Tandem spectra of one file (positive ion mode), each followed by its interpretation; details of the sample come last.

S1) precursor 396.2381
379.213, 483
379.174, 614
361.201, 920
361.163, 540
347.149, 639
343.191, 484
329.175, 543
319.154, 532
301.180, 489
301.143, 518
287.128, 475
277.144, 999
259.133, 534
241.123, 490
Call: Likely formula C21H30O6 ([M+NH4]+, ion C21H34NO6+). RT = 8.7 min.
Peaks:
  277.144 = C16H21O4+ loss of C5H13NO2
  301.180 = C19H25O3+ loss of C2H9NO3
  319.154 = C18H23O5+ loss of C3H11NO
  329.175 = C20H25O4+ loss of CH9NO2
  343.191 = C21H27O4+ loss of 2 H2O + NH3
  361.201 = C21H29O5+ loss of H2O + NH3
  379.213 = C21H31O6+ loss of NH3

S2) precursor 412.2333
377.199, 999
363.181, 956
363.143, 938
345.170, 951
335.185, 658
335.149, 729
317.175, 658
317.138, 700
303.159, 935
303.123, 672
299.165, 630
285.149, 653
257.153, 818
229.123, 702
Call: Likely formula C21H30O7 ([M+NH4]+, ion C21H34NO7+). RT = 8.8 min.
Peaks:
  285.149 = C18H21O3+ loss of C3H13NO4
  299.165 = C19H23O3+ loss of C2H11NO4
  303.159 = C18H23O4+ loss of C3H11NO3
  317.138 = C18H21O5+ loss of C3H13NO2
  317.175 = C19H25O4+ loss of C2H9NO3
  335.185 = C19H27O5+ loss of C2H7NO2
  345.170 = C20H25O5+ loss of CH9NO2
  363.181 = C20H27O6+ loss of CH7NO
  377.199 = C21H29O6+ loss of H2O + NH3

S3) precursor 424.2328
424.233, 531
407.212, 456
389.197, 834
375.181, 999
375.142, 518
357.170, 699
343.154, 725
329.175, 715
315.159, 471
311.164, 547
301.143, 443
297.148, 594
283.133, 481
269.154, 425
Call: Likely formula C22H30O7 ([M+NH4]+, ion C22H34NO7+). RT = 8.8 min.
Peaks:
  315.159 = C19H23O4+ loss of C3H11NO3
  329.175 = C20H25O4+ loss of C2H9NO3
  343.154 = C20H23O5+ loss of C2H11NO2
  357.170 = C21H25O5+ loss of CH9NO2
  375.181 = C21H27O6+ loss of CH7NO
  389.197 = C22H29O6+ loss of H2O + NH3
  424.233 = precursor

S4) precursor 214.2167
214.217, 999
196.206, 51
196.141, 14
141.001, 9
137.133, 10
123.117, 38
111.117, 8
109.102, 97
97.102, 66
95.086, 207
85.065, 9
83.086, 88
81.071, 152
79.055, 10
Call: Likely formula C13H27NO ([M+H]+, ion C13H28NO+). RT = 8.8 min.
Possible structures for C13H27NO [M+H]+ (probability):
  0.23 2-aminotridec-4-en-1-ol, CCCCCCCCC=CCC(N)CO
  0.13 13-aminotridecan-2-one, CC(=O)CCCCCCCCCCCN
  0.08 11-(oxiran-2-yl)undecan-1-amine, NCCCCCCCCCCCC1CO1
  0.56 other
Peaks:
  79.055 = C6H7+ loss of C7H21NO
  81.071 = C6H9+ loss of C7H19NO
  83.086 = C6H11+ loss of C7H17NO
  85.065 = C5H9O+ loss of C8H19N
  95.086 = C7H11+ loss of C6H17NO
  97.102 = C7H13+ loss of C6H15NO
  109.102 = C8H13+ loss of C5H15NO
  111.117 = C8H15+ loss of C5H13NO
  137.133 = C10H17+ loss of C3H11NO
  196.206 = C13H26N+ loss of H2O
  214.217 = precursor

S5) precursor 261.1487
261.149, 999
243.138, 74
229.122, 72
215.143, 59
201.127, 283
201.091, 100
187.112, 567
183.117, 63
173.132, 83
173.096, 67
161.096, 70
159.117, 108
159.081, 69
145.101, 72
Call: The ion is C16H21O3+. RT = 8.8 min.
Peaks:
  145.101 = C11H13+ loss of C5H8O3
  159.081 = C11H11O+ loss of C5H10O2
  159.117 = C12H15+ loss of C4H6O3
  161.096 = C11H13O+ loss of C5H8O2
  173.096 = C12H13O+ loss of C4H8O2
  173.132 = C13H17+ loss of C3H4O3
  183.117 = C14H15+ loss of C2H6O3
  187.112 = C13H15O+ loss of C3H6O2
  201.091 = C13H13O2+ loss of C3H8O
  201.127 = C14H17O+ loss of C2H4O2
  215.143 = C15H19O+ loss of CH2O2
  229.122 = C15H17O2+ loss of CH4O
  243.138 = C16H19O2+ loss of H2O
  261.149 = precursor

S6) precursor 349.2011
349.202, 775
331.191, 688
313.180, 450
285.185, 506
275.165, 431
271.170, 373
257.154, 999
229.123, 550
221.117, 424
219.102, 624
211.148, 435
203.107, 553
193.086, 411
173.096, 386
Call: The ion is C20H29O5+. RT = 8.8 min.
Peaks:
  173.096 = C12H13O+ loss of C8H16O4
  193.086 = C11H13O3+ loss of C9H16O2
  203.107 = C13H15O2+ loss of C7H14O3
  211.148 = C16H19+ loss of C4H10O5
  219.102 = C13H15O3+ loss of C7H14O2
  229.123 = C15H17O2+ loss of C5H12O3
  257.154 = C17H21O2+ loss of C3H8O3
  271.170 = C18H23O2+ loss of C2H6O3
  275.165 = C17H23O3+ loss of C3H6O2
  285.185 = C19H25O2+ loss of CH2O2 + H2O
  313.180 = C20H25O3+ loss of 2 H2O
  331.191 = C20H27O4+ loss of H2O
  349.202 = precursor

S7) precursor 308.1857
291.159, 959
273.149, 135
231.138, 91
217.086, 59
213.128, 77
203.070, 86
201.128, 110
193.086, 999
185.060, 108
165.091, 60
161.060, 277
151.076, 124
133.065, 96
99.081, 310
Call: Likely formula C17H22O4 ([M+NH4]+, ion C17H26NO4+). RT = 8.9 min.
Peaks:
  99.081 = C6H11O+
  133.065 = C9H9O+ loss of C8H17NO3
  151.076 = C9H11O2+ loss of C8H15NO2
  161.060 = C10H9O2+ loss of C7H17NO2
  165.091 = C10H13O2+ loss of C7H13NO2
  193.086 = C11H13O3+ loss of C6H13NO
  201.128 = C14H17O+ loss of C3H9NO3
  213.128 = C15H17O+ loss of C2H9NO3
  231.138 = C15H19O2+ loss of C2H7NO2
  273.149 = C17H21O3+ loss of H2O + NH3
  291.159 = C17H23O4+ loss of NH3

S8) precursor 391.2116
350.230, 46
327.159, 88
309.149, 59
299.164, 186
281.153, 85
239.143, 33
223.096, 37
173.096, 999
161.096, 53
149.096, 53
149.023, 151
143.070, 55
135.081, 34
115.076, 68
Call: The ion is C22H31O6+. RT = 8.9 min.
Peaks:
  115.076 = C6H11O2+
  143.070 = C7H11O3+
  149.023 = C8H5O3+
  149.096 = C10H13O+
  161.096 = C11H13O+
  173.096 = C12H13O+
  299.164 = C19H23O3+ loss of C3H8O3
  309.149 = C20H21O3+ loss of C2H10O3
  327.159 = C20H23O4+ loss of C2H8O2

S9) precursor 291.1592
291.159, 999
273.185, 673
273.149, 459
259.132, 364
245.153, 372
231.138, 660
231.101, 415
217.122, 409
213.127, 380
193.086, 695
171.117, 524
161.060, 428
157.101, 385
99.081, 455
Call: The ion is C17H23O4+. RT = 8.9 min.
Peaks:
  99.081 = C6H11O+ loss of C11H12O3
  157.101 = C12H13+ loss of C5H10O4
  161.060 = C10H9O2+ loss of C7H14O2
  171.117 = C13H15+ loss of C4H8O4
  193.086 = C11H13O3+ loss of C6H10O
  213.127 = C15H17O+ loss of C2H6O3
  231.138 = C15H19O2+ loss of C2H4O2
  273.149 = C17H21O3+ loss of H2O
  291.159 = precursor

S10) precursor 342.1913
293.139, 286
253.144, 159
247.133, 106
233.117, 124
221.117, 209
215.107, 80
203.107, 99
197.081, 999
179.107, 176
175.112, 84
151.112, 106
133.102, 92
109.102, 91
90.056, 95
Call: The ion is C17H28NO6+. RT = 8.9 min.
Peaks:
  90.056 = C3H8NO2+
  109.102 = C8H13+
  133.102 = C10H13+
  151.112 = C10H15O+ loss of C7H13NO5
  175.112 = C12H15O+ loss of C5H13NO5
  179.107 = C11H15O2+ loss of C6H13NO4
  197.081 = C10H13O4+ loss of C7H15NO2
  215.107 = C14H15O2+ loss of C3H13NO4
  221.117 = C13H17O3+ loss of C4H11NO3
  247.133 = C15H19O3+ loss of C2H9NO3
  253.144 = C14H21O4+ loss of C3H7NO2
  293.139 = C16H21O5+ loss of CH7NO

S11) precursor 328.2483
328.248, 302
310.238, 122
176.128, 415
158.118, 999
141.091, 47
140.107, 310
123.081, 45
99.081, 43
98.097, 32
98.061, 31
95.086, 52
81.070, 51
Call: C18H33NO4, [M+H]+: CC(C)CC1NC(=O)CCCCCCCC(C)OC(=O)CC1O or an isomer (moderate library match). RT = 8.9 min.
Peaks:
  123.081 = C8H11O+
  140.107 = C8H14NO+ loss of C10H20O3
  158.118 = C8H16NO2+ loss of C10H18O2
  176.128 = C8H18NO3+ loss of C10H16O
  328.248 = precursor

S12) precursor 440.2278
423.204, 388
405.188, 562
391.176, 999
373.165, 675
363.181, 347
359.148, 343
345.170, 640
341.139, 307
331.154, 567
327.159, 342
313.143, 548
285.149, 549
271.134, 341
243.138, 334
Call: Likely formula C22H30O8 ([M+NH4]+, ion C22H34NO8+). RT = 8.9 min.
Peaks:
  243.138 = C16H19O2+ loss of C6H15NO6
  313.143 = C19H21O4+ loss of C3H13NO4
  327.159 = C20H23O4+ loss of C2H11NO4
  331.154 = C19H23O5+ loss of C3H11NO3
  341.139 = C20H21O5+ loss of C2H13NO3
  345.170 = C20H25O5+ loss of C2H9NO3
  363.181 = C20H27O6+ loss of C2H7NO2
  373.165 = C21H25O6+ loss of CH9NO2
  391.176 = C21H27O7+ loss of CH7NO
  423.204 = C22H31O8+ loss of NH3

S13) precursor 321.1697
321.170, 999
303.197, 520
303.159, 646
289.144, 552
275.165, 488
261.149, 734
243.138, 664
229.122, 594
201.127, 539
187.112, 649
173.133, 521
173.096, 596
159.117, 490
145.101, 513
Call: Likely formula C18H24O5 ([M+H]+, ion C18H25O5+). RT = 8.9 min.
Peaks:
  145.101 = C11H13+ loss of C7H12O5
  159.117 = C12H15+ loss of C6H10O5
  173.096 = C12H13O+ loss of C6H12O4
  173.133 = C13H17+ loss of C5H8O5
  187.112 = C13H15O+ loss of C5H10O4
  201.127 = C14H17O+ loss of C4H8O4
  243.138 = C16H19O2+ loss of C2H6O3
  261.149 = C16H21O3+ loss of C2H4O2
  275.165 = C17H23O3+ loss of CH2O2
  289.144 = C17H21O4+ loss of CH4O
  303.159 = C18H23O4+ loss of H2O
  321.170 = precursor

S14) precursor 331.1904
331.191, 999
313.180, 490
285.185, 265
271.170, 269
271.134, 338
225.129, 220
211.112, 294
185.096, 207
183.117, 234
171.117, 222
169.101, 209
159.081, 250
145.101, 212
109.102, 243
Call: The ion is C20H27O4+. RT = 9.0 min.
Peaks:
  109.102 = C8H13+
  145.101 = C11H13+ loss of C9H14O4
  159.081 = C11H11O+ loss of C9H16O3
  169.101 = C13H13+ loss of C7H14O4
  171.117 = C13H15+ loss of C7H12O4
  183.117 = C14H15+ loss of C6H12O4
  185.096 = C13H13O+ loss of C7H14O3
  211.112 = C15H15O+ loss of C5H12O3
  225.129 = C16H17O+ loss of C4H10O3
  271.134 = C17H19O3+ loss of C3H8O
  271.170 = C18H23O2+ loss of C2H4O2
  285.185 = C19H25O2+ loss of CH2O2
  313.180 = C20H25O3+ loss of H2O
  331.191 = precursor

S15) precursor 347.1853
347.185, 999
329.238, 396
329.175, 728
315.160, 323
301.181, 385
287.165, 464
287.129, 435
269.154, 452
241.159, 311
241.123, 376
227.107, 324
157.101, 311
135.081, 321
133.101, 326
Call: The ion is C20H27O5+. RT = 9.0 min.
Peaks:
  133.101 = C10H13+
  135.081 = C9H11O+
  157.101 = C12H13+ loss of C8H14O5
  227.107 = C15H15O2+ loss of C5H12O3
  241.123 = C16H17O2+ loss of C4H10O3
  241.159 = C17H21O+ loss of C3H6O4
  269.154 = C18H21O2+ loss of C2H6O3
  287.129 = C17H19O4+ loss of C3H8O
  287.165 = C18H23O3+ loss of C2H4O2
  301.181 = C19H25O3+ loss of CH2O2
  315.160 = C19H23O4+ loss of CH4O
  329.175 = C20H25O4+ loss of H2O
  347.185 = precursor

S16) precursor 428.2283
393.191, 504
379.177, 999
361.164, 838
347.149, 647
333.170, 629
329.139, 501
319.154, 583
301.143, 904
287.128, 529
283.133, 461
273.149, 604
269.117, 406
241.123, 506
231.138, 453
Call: Likely formula C21H30O8 ([M+NH4]+, ion C21H34NO8+). RT = 9.0 min.
Peaks:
  283.133 = C18H19O3+ loss of C3H15NO5
  301.143 = C18H21O4+ loss of C3H13NO4
  319.154 = C18H23O5+ loss of C3H11NO3
  329.139 = C19H21O5+ loss of C2H13NO3
  333.170 = C19H25O5+ loss of C2H9NO3
  347.149 = C19H23O6+ loss of C2H11NO2
  379.177 = C20H27O7+ loss of CH7NO

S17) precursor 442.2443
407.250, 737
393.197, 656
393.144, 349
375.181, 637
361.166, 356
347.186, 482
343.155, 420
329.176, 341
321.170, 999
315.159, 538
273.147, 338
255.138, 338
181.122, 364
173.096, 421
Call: Likely formula C22H32O8 ([M+NH4]+, ion C22H36NO8+). RT = 9.0 min.
Peaks:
  173.096 = C12H13O+
  181.122 = C11H17O2+
  315.159 = C19H23O4+ loss of C3H13NO4
  321.170 = C18H25O5+ loss of C4H11NO3
  329.176 = C20H25O4+ loss of C2H11NO4
  343.155 = C20H23O5+ loss of C2H13NO3
  347.186 = C20H27O5+ loss of C2H9NO3
  361.166 = C20H25O6+ loss of C2H11NO2
  375.181 = C21H27O6+ loss of CH9NO2

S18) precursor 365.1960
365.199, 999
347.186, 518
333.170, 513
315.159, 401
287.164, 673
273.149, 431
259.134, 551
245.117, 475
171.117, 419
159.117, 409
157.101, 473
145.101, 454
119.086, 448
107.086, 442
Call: The ion is C20H29O6+. RT = 9.0 min.
Peaks:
  107.086 = C8H11+
  119.086 = C9H11+
  145.101 = C11H13+
  157.101 = C12H13+
  159.117 = C12H15+
  171.117 = C13H15+ loss of C7H14O6
  245.117 = C15H17O3+ loss of C5H12O3
  259.134 = C16H19O3+ loss of C4H10O3
  273.149 = C17H21O3+ loss of C3H8O3
  287.164 = C18H23O3+ loss of C2H6O3
  333.170 = C19H25O5+ loss of CH4O
  347.186 = C20H27O5+ loss of H2O
  365.199 = precursor

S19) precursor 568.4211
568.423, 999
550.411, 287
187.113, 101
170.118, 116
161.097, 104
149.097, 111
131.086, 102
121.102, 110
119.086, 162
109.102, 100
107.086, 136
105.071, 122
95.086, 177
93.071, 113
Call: The ion is C32H58NO7+. RT = 9.1 min.
Peaks:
  93.071 = C7H9+
  95.086 = C7H11+
  105.071 = C8H9+
  107.086 = C8H11+
  109.102 = C8H13+
  119.086 = C9H11+
  121.102 = C9H13+
  131.086 = C10H11+
  149.097 = C10H13O+
  161.097 = C11H13O+
  170.118 = C9H16NO2+
  187.113 = C13H15O+
  550.411 = C32H56NO6+ loss of H2O
  568.423 = precursor

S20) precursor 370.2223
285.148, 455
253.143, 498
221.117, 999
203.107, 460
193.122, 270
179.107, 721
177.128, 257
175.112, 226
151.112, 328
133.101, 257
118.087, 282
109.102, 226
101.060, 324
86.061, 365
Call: The ion is C19H32NO6+. RT = 9.1 min.
Peaks:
  101.060 = C5H9O2+
  109.102 = C8H13+
  133.101 = C10H13+
  151.112 = C10H15O+
  175.112 = C12H15O+ loss of C7H17NO5
  177.128 = C12H17O+ loss of C7H15NO5
  179.107 = C11H15O2+ loss of C8H17NO4
  193.122 = C12H17O2+ loss of C7H15NO4
  203.107 = C13H15O2+ loss of C6H17NO4
  221.117 = C13H17O3+ loss of C6H15NO3

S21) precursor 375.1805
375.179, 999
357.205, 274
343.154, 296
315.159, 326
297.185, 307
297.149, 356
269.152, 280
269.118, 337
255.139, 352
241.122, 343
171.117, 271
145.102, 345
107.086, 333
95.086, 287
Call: The ion is C21H27O6+. RT = 9.1 min.
Peaks:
  95.086 = C7H11+
  107.086 = C8H11+
  145.102 = C11H13+
  171.117 = C13H15+
  255.139 = C17H19O2+ loss of C4H8O4
  269.118 = C17H17O3+ loss of C4H10O3
  297.149 = C19H21O3+ loss of C2H6O3
  297.185 = C20H25O2+ loss of CH2O4
  343.154 = C20H23O5+ loss of CH4O
  375.179 = precursor

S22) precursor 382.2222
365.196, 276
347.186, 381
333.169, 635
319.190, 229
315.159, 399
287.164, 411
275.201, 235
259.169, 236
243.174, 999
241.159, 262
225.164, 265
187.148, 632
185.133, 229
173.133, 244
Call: Likely formula C20H28O6 ([M+NH4]+, ion C20H32NO6+). RT = 9.1 min.
Peaks:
  173.133 = C13H17+
  185.133 = C14H17+ loss of C6H15NO6
  187.148 = C14H19+ loss of C6H13NO6
  225.164 = C17H21+ loss of C3H11NO6
  241.159 = C17H21O+ loss of C3H11NO5
  243.174 = C17H23O+ loss of C3H9NO5
  259.169 = C17H23O2+ loss of C3H9NO4
  275.201 = C18H27O2+ loss of C2H5NO4
  287.164 = C18H23O3+ loss of C2H9NO3
  347.186 = C20H27O5+ loss of H2O + NH3

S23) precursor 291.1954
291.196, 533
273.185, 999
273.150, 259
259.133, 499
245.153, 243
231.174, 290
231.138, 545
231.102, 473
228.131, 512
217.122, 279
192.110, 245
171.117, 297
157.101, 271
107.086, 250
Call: The ion is C18H27O3+. RT = 9.1 min.
Peaks:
  107.086 = C8H11+ loss of C10H16O3
  157.101 = C12H13+ loss of C6H14O3
  171.117 = C13H15+ loss of C5H12O3
  231.138 = C15H19O2+ loss of C3H8O
  273.185 = C18H25O2+ loss of H2O
  291.196 = precursor

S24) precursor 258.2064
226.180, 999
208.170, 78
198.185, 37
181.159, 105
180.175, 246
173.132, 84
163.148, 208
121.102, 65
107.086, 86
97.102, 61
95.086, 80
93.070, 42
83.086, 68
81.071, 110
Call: The ion is C14H28NO3+. Class: Fatty Acyls. RT = 9.1 min.
Peaks:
  81.071 = C6H9+ loss of C8H19NO3
  83.086 = C6H11+ loss of C8H17NO3
  93.070 = C7H9+ loss of C7H19NO3
  95.086 = C7H11+ loss of C7H17NO3
  97.102 = C7H13+ loss of C7H15NO3
  107.086 = C8H11+ loss of C6H17NO3
  121.102 = C9H13+ loss of C5H15NO3
  163.148 = C12H19+ loss of C2H9NO3
  173.132 = C13H17+ loss of CH11NO3
  180.175 = C12H22N+ loss of C2H6O3
  181.159 = C12H21O+ loss of C2H7NO2
  208.170 = C13H22NO+ loss of CH6O2
  226.180 = C13H24NO2+ loss of CH4O

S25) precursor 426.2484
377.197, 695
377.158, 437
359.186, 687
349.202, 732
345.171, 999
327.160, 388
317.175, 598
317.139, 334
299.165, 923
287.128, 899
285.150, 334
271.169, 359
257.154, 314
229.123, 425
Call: Likely formula C22H32O7 ([M+NH4]+, ion C22H36NO7+). RT = 9.1 min.
Peaks:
  229.123 = C15H17O2+ loss of C7H19NO5
  299.165 = C19H23O3+ loss of C3H13NO4
  317.175 = C19H25O4+ loss of C3H11NO3
  327.160 = C20H23O4+ loss of C2H13NO3
  345.171 = C20H25O5+ loss of C2H11NO2
  349.202 = C20H29O5+ loss of C2H7NO2
  359.186 = C21H27O5+ loss of CH9NO2
  377.197 = C21H29O6+ loss of CH7NO

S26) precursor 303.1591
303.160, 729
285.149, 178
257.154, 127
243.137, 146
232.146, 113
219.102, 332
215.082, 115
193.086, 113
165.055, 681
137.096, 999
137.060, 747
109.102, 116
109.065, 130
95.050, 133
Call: The ion is C18H23O4+. RT = 9.2 min.
Peaks:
  95.050 = C6H7O+
  109.065 = C7H9O+ loss of C11H14O3
  109.102 = C8H13+ loss of C10H10O4
  137.060 = C8H9O2+ loss of C10H14O2
  137.096 = C9H13O+ loss of C9H10O3
  165.055 = C9H9O3+ loss of C9H14O
  193.086 = C11H13O3+ loss of C7H10O
  219.102 = C13H15O3+ loss of C5H8O
  232.146 = C15H20O2+•
  257.154 = C17H21O2+ loss of CH2O2
  285.149 = C18H21O3+ loss of H2O
  303.160 = precursor

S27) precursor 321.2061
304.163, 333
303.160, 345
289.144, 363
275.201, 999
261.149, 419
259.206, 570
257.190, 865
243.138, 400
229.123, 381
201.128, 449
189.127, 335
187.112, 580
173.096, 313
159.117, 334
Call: Likely formula C19H28O4 ([M+H]+, ion C19H29O4+). RT = 9.2 min.
Peaks:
  159.117 = C12H15+ loss of C7H14O4
  173.096 = C12H13O+ loss of C7H16O3
  187.112 = C13H15O+ loss of C6H14O3
  189.127 = C13H17O+ loss of C6H12O3
  201.128 = C14H17O+ loss of C5H12O3
  243.138 = C16H19O2+ loss of C3H10O2
  257.190 = C18H25O+ loss of CH2O2 + H2O
  259.206 = C18H27O+ loss of CH2O3
  261.149 = C16H21O3+ loss of C3H8O
  275.201 = C18H27O2+ loss of CH2O2

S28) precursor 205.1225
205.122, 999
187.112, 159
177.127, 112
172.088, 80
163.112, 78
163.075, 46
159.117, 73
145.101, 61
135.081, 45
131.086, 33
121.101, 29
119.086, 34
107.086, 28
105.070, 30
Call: The ion is C13H17O2+. RT = 9.2 min.
Peaks:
  105.070 = C8H9+ loss of C5H8O2
  107.086 = C8H11+ loss of C5H6O2
  119.086 = C9H11+ loss of C4H6O2
  121.101 = C9H13+ loss of C4H4O2
  131.086 = C10H11+ loss of C3H6O2
  135.081 = C9H11O+ loss of C4H6O
  145.101 = C11H13+ loss of C2H4O2
  159.117 = C12H15+ loss of CH2O2
  163.075 = C10H11O2+ loss of C3H6
  163.112 = C11H15O+ loss of C2H2O
  172.088 = C12H12O+•
  177.127 = C12H17O+ loss of CO
  187.112 = C13H15O+ loss of H2O
  205.122 = precursor

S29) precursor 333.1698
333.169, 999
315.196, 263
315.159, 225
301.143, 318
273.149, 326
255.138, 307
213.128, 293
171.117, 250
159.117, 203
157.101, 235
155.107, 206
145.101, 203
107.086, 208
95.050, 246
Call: Unassigned. RT = 9.2 min

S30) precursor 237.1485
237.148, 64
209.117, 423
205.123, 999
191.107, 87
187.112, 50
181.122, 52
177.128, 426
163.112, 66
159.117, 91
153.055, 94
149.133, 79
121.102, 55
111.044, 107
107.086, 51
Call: The ion is C14H21O3+. RT = 9.2 min.
Peaks:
  107.086 = C8H11+ loss of C6H10O3
  111.044 = C6H7O2+ loss of C8H14O
  121.102 = C9H13+ loss of C5H8O3
  149.133 = C11H17+ loss of C3H4O3
  153.055 = C8H9O3+ loss of C6H12
  159.117 = C12H15+ loss of C2H6O3
  163.112 = C11H15O+ loss of C3H6O2
  177.128 = C12H17O+ loss of C2H4O2
  181.122 = C11H17O2+ loss of C3H4O
  187.112 = C13H15O+ loss of CH6O2
  191.107 = C12H15O2+ loss of C2H6O
  205.123 = C13H17O2+ loss of CH4O
  209.117 = C12H17O3+ loss of C2H4
  237.148 = precursor

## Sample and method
Source given for the study: environmental samples
MS platform: Q Exactive
Preparation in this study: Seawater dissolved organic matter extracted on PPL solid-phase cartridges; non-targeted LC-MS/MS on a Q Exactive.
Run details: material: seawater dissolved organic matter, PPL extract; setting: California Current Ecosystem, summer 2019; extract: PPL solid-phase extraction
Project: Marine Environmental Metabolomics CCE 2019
